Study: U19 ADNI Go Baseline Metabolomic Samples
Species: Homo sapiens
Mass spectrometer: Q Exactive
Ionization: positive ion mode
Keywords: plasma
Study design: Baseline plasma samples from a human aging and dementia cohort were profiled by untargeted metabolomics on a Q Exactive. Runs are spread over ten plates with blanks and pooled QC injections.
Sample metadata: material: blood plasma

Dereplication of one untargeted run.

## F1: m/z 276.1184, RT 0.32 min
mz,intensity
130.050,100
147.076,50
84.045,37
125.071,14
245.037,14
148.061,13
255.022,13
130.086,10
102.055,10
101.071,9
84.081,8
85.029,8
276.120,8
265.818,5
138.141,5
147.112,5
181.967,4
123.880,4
The ion is C10H18N3O6+. Class: Carboxylic acids and derivatives.
Peak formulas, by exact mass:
- 84.045 C4H6NO+ (loss of C6H12N2O5)
- 84.081 C5H10N+ (loss of C5H8N2O6)
- 85.029 C4H5O2+ (loss of C6H13N3O4)
- 101.071 C4H9N2O+ (loss of C6H9NO5)
- 102.055 C4H8NO2+ (loss of C6H10N2O4)
- 125.071 C6H9N2O+ (loss of C4H9NO5)
- 130.050 C5H8NO3+ (loss of C5H10N2O3)
- 130.086 C6H12NO2+ (loss of C4H6N2O4)
- 147.076 C5H11N2O3+ (loss of C5H7NO3)
- 147.112 C6H15N2O2+ (loss of C4H3NO4)
- 148.061 C5H10NO4+ (loss of C5H8N2O2)
- 276.120 C10H18N3O6+ (precursor)

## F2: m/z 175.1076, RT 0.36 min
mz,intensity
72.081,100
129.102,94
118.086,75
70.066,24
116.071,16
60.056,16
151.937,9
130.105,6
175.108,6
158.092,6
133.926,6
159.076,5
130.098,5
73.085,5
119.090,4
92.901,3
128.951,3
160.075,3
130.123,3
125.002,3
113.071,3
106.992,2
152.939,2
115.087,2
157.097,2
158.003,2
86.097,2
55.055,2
[M+H]+ of Gly-Val (C7H14N2O3); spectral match. CC(C)C(NC(=O)CN)C(=O)O. Compound class: Carboxylic acids and derivatives.
Peak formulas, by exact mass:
- 55.055 C4H7+ (loss of C3H8N2O3)
- 70.066 C4H8N+ (loss of C3H7NO3)
- 72.081 C4H10N+ valine immonium
- 86.097 C5H12N+ (loss of C2H3NO3)
- 113.071 C5H9N2O+ (loss of C2H6O2)
- 115.087 C5H11N2O+ (loss of C2H4O2)
- 116.071 C5H10NO2+ from *NC(C(=O)O)C(C)C
- 118.086 C5H12NO2+ from *NC(C(=O)O)C(C)C
- 129.102 C6H13N2O+ (loss of CH2O2)
- 157.097 C7H13N2O2+ (loss of H2O)
- 159.076 C6H11N2O3+ (loss of CH4)
- 175.108 C7H15N2O3+ (precursor)

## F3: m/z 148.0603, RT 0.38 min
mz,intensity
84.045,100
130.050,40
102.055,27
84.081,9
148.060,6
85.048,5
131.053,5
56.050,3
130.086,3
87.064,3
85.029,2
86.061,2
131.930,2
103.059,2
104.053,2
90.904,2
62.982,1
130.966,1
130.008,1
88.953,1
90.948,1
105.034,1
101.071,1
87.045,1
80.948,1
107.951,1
Putatively glutamic acid (C5H9NO4, [M+H]+): NC(CCC(=O)O)C(=O)O. Compound class: Organic acids and derivatives / Carboxylic acids and derivatives.
Peak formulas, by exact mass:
- 56.050 C3H6N+ (loss of C2H4O4)
- 84.045 C4H6NO+ (loss of CH2O2 + H2O)
- 85.029 C4H5O2+ (loss of CH5NO2)
- 102.055 C4H8NO2+ (loss of CH2O2)
- 130.050 C5H8NO3+ (loss of H2O)
- 148.060 C5H10NO4+ (precursor)

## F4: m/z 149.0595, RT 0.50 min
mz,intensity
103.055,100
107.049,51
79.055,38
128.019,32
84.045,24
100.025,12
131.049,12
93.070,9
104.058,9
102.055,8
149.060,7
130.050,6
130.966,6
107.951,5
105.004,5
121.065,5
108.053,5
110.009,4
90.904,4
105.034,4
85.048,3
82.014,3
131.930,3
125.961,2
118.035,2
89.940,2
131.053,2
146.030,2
Likely formula C9H8O2 ([M+H]+, ion C9H9O2+).
Peak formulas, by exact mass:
- 79.055 C6H7+ (loss of C3H2O2)
- 93.070 C7H9+ (loss of C2O2)
- 103.055 C8H7+ (loss of CH2O2)
- 105.034 C7H5O+ (loss of C2H4O)
- 107.049 C7H7O+ (loss of C2H2O)
- 121.065 C8H9O+ (loss of CO)
- 131.049 C9H7O+ (loss of H2O)
- 149.060 C9H9O2+ (precursor)

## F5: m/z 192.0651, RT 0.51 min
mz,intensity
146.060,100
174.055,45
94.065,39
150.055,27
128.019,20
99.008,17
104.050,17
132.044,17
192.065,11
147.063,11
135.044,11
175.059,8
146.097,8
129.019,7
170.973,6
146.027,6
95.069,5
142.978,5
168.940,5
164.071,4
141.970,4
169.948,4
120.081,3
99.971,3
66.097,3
The ion is C10H10NO3+.
Peak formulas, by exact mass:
- 94.065 C6H8N+ (loss of C4H2O3)
- 99.008 C4H3O3+ (loss of C6H7N)
- 104.050 C7H6N+ (loss of C3H4O3)
- 132.044 C8H6NO+ (loss of C2H4O2)
- 135.044 C8H7O2+ (loss of C2H3NO)
- 146.060 C9H8NO+ (loss of CH2O2)
- 150.055 C8H8NO2+ (loss of C2H2O)
- 164.071 C9H10NO2+ (loss of CO)
- 174.055 C10H8NO2+ (loss of H2O)
- 192.065 C10H10NO3+ (precursor)

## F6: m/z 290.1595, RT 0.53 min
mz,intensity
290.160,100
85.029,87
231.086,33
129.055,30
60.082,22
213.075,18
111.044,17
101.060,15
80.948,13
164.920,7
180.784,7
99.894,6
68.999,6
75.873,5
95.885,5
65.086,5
acylcarnitine; CAR 6:1;O2; C13H23NO6; [M+H]+.
Peak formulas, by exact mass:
- 60.082 C3H10N+
- 85.029 C4H5O2+
- 101.060 C5H9O2+ (loss of C8H15NO4)
- 111.044 C6H7O2+ (loss of C7H17NO4)
- 129.055 C6H9O3+ (loss of C7H15NO3)
- 213.075 C10H13O5+ (loss of C3H11NO)
- 231.086 C10H15O6+ (loss of C3H9N)
- 290.160 C13H24NO6+ (precursor)

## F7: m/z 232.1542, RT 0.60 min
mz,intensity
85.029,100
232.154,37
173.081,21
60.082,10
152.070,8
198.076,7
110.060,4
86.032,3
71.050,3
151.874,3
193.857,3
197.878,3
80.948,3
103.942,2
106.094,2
[M+H]+ of CAR 4:0, C11H21NO4; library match, given at the level the spectrum supports. (acylcarnitine).
Peak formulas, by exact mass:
- 60.082 C3H10N+ (loss of C8H12O4)
- 71.050 C4H7O+ (loss of C7H15NO3)
- 85.029 C4H5O2+ (loss of C7H17NO2)
- 173.081 C8H13O4+ (loss of C3H9N)
- 232.154 C11H22NO4+ (precursor)

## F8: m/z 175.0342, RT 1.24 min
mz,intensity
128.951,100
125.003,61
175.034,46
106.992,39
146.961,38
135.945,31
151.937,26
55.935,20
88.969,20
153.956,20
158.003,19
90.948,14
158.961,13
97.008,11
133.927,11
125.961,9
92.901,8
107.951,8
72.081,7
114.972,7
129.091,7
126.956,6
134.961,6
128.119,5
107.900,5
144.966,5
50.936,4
No confident match or formula.

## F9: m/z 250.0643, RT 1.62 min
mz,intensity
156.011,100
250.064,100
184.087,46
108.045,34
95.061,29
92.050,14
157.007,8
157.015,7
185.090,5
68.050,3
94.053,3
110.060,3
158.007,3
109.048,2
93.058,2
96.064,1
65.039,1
C11H11N3O2S, seen as [M+H]+. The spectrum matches Sulfapyridine, c1cc(S(=O)(=O)Nc2ccccn2)ccc1N (MSI level 2). Compound class: Benzene and substituted derivatives.
Peak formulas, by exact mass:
- 65.039 C5H5+ (loss of C6H7N3O2S)
- 92.050 C6H6N+ from *c1ccc(N)cc1
- 95.061 C5H7N2+ from *Nc1ccccn1
- 108.045 C6H6NO+ (loss of C5H6N2OS)
- 156.011 C6H6NO2S+ from *S(=O)(=O)c1ccc(N)cc1
- 157.007 C5H5N2O2S+ from *S(=O)(=O)Nc1ccccn1
- 184.087 C11H10N3+ (loss of H2O2S)
- 250.064 C11H12N3O2S+ (precursor)

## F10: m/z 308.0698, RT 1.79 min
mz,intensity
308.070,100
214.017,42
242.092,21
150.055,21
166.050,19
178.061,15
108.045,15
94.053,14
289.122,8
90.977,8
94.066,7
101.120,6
Likely formula C13H13N3O4S ([M+H]+, ion C13H14N3O4S+). Class: Benzene and substituted derivatives.
Peak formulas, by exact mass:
- 94.053 C5H6N2+•
- 94.066 C6H8N+
- 108.045 C6H6NO+
- 150.055 C8H8NO2+ (loss of C5H6N2O2S)
- 166.050 C8H8NO3+ (loss of C5H6N2OS)
- 178.061 C8H8N3O2+ (loss of C5H6O2S)
- 214.017 C8H8NO4S+ (loss of C5H6N2)
- 242.092 C13H12N3O2+ (loss of H2O2S)
- 308.070 C13H14N3O4S+ (precursor)
Structure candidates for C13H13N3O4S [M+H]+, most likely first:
- O=C(CO)Nc1ccc(S(=O)(=O)Nc2ccccn2)cc1 (in silico) (0.22)
- other (0.78)

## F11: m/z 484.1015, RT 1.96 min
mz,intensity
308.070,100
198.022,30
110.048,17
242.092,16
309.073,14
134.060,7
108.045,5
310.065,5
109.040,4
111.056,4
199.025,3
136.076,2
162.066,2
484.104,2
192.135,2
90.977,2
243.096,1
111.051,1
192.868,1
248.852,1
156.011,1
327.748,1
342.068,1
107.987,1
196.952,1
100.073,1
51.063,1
Likely formula C19H21N3O10S ([M+H]+, ion C19H22N3O10S+). Class: Organooxygen compounds.
Peak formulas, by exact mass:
- 108.045 C6H6NO+
- 109.040 C5H5N2O+
- 110.048 C5H6N2O+•
- 111.056 C5H7N2O+
- 134.060 C8H8NO+
- 198.022 C8H8NO3S+
- 242.092 C13H12N3O2+
- 308.070 C13H14N3O4S+ (loss of C6H8O6)
- 310.065 C16H12N3O2S+ (loss of C3H10O8)
- 484.104 C19H22N3O10S+ (precursor)
Structure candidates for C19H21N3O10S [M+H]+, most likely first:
- CC(=O)Nc1ccc(S(=O)(=O)Nc2ccc(OC3OC(C(=O)O)C(O)C(O)C3O)cn2)cc1 (0.30)
- CC(=O)Nc1ccc(S(=O)(=O)Nc2ncccc2OC2OC(C(=O)O)C(O)C(O)C2O)cc1 (in silico) (0.09)
- other (0.61)

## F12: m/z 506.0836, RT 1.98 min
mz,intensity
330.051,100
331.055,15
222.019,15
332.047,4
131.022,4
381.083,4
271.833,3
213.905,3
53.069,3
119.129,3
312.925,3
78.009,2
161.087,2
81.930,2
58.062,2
Likely formula C19H21N3O10S ([M+Na]+, ion C19H21N3NaO10S+). Class: Organooxygen compounds. Another ion of the same compound would help confirm this.

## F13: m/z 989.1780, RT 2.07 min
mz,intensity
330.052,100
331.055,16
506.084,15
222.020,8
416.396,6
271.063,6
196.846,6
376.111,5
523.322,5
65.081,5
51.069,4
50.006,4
Likely formula C19H21N3O10S ([2M+Na]+, ion C38H42N6NaO20S2+). Class: Organooxygen compounds. Another ion of the same compound would help confirm this.

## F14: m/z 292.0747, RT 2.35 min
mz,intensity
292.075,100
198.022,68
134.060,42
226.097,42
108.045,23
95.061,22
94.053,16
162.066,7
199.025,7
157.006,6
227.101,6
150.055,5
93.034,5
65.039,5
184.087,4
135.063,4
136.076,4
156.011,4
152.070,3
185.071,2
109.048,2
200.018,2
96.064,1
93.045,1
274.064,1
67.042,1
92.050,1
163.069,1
The ion is C13H14N3O3S+. Class: Benzene and substituted derivatives.
Peak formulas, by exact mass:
- 65.039 C5H5+
- 93.034 C6H5O+ (loss of C7H9N3O2S)
- 94.053 C5H6N2+•
- 95.061 C5H7N2+ (loss of C8H7NO3S)
- 108.045 C6H6NO+ (loss of C7H8N2O2S)
- 134.060 C8H8NO+ (loss of C5H6N2O2S)
- 136.076 C8H10NO+ (loss of C5H4N2O2S)
- 150.055 C8H8NO2+ (loss of C5H6N2OS)
- 152.070 C8H10NO2+ (loss of C5H4N2OS)
- 156.011 C6H6NO2S+ (loss of C7H8N2O)
- 157.006 C5H5N2O2S+ (loss of C8H9NO)
- 162.066 C8H8N3O+ (loss of C5H6O2S)
- 184.087 C11H10N3+ (loss of C2H4O3S)
- 198.022 C8H8NO3S+ (loss of C5H6N2)
- 226.097 C13H12N3O+ (loss of H2O2S)
- 292.075 C13H14N3O3S+ (precursor)

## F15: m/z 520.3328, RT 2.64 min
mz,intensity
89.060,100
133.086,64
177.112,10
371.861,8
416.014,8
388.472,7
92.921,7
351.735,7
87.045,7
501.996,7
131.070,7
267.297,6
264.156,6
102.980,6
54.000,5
undecaethylene glycol, OCCOCCOCCOCCOCCOCCOCCOCCOCCOCCOCCO; C22H46O12, [M+NH4]+. No standard was run. Class: Organooxygen compounds.
Peak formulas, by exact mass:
- 87.045 C4H7O2+
- 89.060 C4H9O2+ from *CCOCCO
- 131.070 C6H11O3+
- 133.086 C6H13O3+ from *CCOCCOCCO
- 177.112 C8H17O4+ from *CCOCCOCCOCCO
Structure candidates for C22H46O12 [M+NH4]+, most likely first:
- undecaethylene glycol, OCCOCCOCCOCCOCCOCCOCCOCCOCCOCCOCCO (0.92)
- other (0.08)

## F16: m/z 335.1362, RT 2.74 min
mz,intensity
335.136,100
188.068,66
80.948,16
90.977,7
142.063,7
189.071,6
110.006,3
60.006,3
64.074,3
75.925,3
Phe-Phe, NC(Cc1ccccc1)C(=O)NC(Cc1ccccc1)C(=O)O or a close isomer (C18H20N2O3, [M+Na]+). Class: Carboxylic acids and derivatives.
Peak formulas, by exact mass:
- 142.063 C8H9NNa+ (loss of C10H11NO3)
- 188.068 C9H11NNaO2+ (loss of C9H9NO)
- 335.136 C18H20N2NaO3+ (precursor)
Structure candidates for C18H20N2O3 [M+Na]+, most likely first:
- Phe-Phe, NC(Cc1ccccc1)C(=O)NC(Cc1ccccc1)C(=O)O (0.97)
- other (0.03)

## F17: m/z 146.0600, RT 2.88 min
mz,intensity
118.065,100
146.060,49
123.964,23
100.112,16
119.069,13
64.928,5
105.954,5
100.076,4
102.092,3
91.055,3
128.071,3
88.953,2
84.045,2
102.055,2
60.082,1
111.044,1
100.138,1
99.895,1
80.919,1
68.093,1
The ion is C9H8NO+. Class: Indoles and derivatives.
Peak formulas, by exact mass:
- 118.065 C8H8N+ (loss of CO)
- 146.060 C9H8NO+ (precursor)

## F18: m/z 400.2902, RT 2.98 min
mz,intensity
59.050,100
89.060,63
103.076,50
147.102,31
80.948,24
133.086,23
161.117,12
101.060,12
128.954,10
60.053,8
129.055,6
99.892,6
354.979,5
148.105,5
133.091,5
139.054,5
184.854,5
Likely formula C18H38O8 ([M+NH4]+, ion C18H42NO8+). Class: Organooxygen compounds.
Peak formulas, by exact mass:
- 59.050 C3H7O+
- 89.060 C4H9O2+
- 101.060 C5H9O2+
- 103.076 C5H11O2+
- 129.055 C6H9O3+
- 133.086 C6H13O3+
- 139.054 C11H7+
- 147.102 C7H15O3+
- 161.117 C8H17O3+

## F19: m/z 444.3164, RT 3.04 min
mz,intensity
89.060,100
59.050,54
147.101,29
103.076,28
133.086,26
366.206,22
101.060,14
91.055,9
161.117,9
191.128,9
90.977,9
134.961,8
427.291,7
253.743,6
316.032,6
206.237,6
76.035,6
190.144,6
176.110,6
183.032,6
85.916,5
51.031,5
Likely formula C20H42O9 ([M+NH4]+, ion C20H46NO9+). Class: Organooxygen compounds.
Peak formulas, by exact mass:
- 59.050 C3H7O+
- 89.060 C4H9O2+
- 91.055 C7H7+
- 101.060 C5H9O2+
- 103.076 C5H11O2+
- 133.086 C6H13O3+
- 147.101 C7H15O3+
- 161.117 C8H17O3+
- 190.144 C9H20NO3+
- 191.128 C9H19O4+
- 427.291 C20H43O9+ (loss of NH3)

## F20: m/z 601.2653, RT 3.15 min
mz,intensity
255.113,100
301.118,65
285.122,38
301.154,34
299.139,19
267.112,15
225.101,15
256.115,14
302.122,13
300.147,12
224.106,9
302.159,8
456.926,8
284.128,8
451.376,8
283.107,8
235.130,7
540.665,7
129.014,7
Likely formula C33H36N4O7 ([M+H]+, ion C33H37N4O7+). Class: Tetrapyrroles and derivatives.
Peak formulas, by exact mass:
- 224.106 C15H14NO+
- 225.101 C14H13N2O+
- 235.130 C9H19N2O5+
- 255.113 C15H15N2O2+
- 283.107 C16H15N2O3+
- 284.128 C17H18NO3+
- 299.139 C17H19N2O3+
- 300.147 C17H20N2O3+•
- 301.118 C16H17N2O4+
- 301.154 C17H21N2O3+
